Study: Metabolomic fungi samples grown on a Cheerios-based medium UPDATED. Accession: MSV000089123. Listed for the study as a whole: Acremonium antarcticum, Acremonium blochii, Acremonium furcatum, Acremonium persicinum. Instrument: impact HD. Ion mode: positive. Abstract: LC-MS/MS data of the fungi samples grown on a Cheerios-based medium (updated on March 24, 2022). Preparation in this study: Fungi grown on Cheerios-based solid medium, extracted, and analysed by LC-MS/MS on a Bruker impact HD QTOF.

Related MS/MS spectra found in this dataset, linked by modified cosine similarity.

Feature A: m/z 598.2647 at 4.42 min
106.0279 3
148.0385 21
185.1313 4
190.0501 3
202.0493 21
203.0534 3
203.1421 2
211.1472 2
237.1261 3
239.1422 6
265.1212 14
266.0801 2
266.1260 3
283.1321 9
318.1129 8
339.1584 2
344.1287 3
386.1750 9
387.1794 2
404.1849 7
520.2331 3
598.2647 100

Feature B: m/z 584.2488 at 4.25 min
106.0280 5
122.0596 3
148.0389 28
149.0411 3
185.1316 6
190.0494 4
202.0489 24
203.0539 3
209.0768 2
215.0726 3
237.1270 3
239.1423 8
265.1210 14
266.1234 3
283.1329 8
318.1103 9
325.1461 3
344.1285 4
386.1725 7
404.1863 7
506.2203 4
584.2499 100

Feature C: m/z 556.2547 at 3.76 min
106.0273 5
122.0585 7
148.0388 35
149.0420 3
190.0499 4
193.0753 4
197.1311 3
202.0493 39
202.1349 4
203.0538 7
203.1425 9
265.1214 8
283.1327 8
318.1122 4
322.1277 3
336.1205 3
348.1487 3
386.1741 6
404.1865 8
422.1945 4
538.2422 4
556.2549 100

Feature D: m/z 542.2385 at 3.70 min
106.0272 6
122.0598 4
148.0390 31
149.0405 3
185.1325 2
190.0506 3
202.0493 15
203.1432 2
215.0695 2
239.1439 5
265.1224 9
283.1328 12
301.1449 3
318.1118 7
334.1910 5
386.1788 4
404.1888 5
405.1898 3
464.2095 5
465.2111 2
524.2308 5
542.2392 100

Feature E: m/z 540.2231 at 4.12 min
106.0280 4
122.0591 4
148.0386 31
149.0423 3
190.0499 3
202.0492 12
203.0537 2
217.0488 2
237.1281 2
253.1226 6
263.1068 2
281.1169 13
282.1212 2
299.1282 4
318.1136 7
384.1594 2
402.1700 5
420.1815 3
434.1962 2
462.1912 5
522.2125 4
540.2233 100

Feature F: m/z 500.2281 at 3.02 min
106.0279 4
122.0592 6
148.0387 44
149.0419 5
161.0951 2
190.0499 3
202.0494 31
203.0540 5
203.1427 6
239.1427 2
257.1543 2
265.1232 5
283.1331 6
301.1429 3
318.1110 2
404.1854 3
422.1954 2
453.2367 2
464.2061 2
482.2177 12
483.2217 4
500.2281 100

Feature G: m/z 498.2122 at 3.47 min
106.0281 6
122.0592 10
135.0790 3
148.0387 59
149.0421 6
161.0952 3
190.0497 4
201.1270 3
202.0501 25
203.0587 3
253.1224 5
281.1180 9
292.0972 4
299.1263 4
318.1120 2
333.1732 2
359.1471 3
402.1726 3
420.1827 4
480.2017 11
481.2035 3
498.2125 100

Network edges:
D = E +H2 (2.0154)
B = D +C2H2O (42.0103)
A = D +C3H4O (56.0262)
D = F +C2H2O (42.0103)
E = G +C2H2O (42.0109)
B = C +CO (27.9941)

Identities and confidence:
D: Formula C29H35NO9, ion [M+H]+. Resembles 7-deacetylpyripyropene A (CC(=O)OCC1(C)C(OC(C)=O)CCC2(C)C1CC(O)C1(C)Oc3cc(-c4cccnc4)oc(=O)c3C(O)C21) but not peak for peak; possibly an isomer.
E: Ion formula probably C29H34NO9+.
B: Neutral formula C31H37NO10 ([M+H]+); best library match Pyripyropene A, SMILES CC(=O)OCC1(C)C(OC(C)=O)CCC2(C)C1CC(OC(C)=O)C1(C)Oc3cc(-c4cccnc4)oc(=O)c3C(O)C21.
A: The ion is C32H40NO10+.
F: C27H34NO8+; most likely C27H33NO8 as [M+H]+. No structure assigned. Confidence 0.98.
G: C27H32NO8+; most likely C27H31NO8 as [M+H]+. No structure assigned. Confidence 0.95.
C: analog of B with -CO: C30H37NO9 as [M+H]+ (level 3).
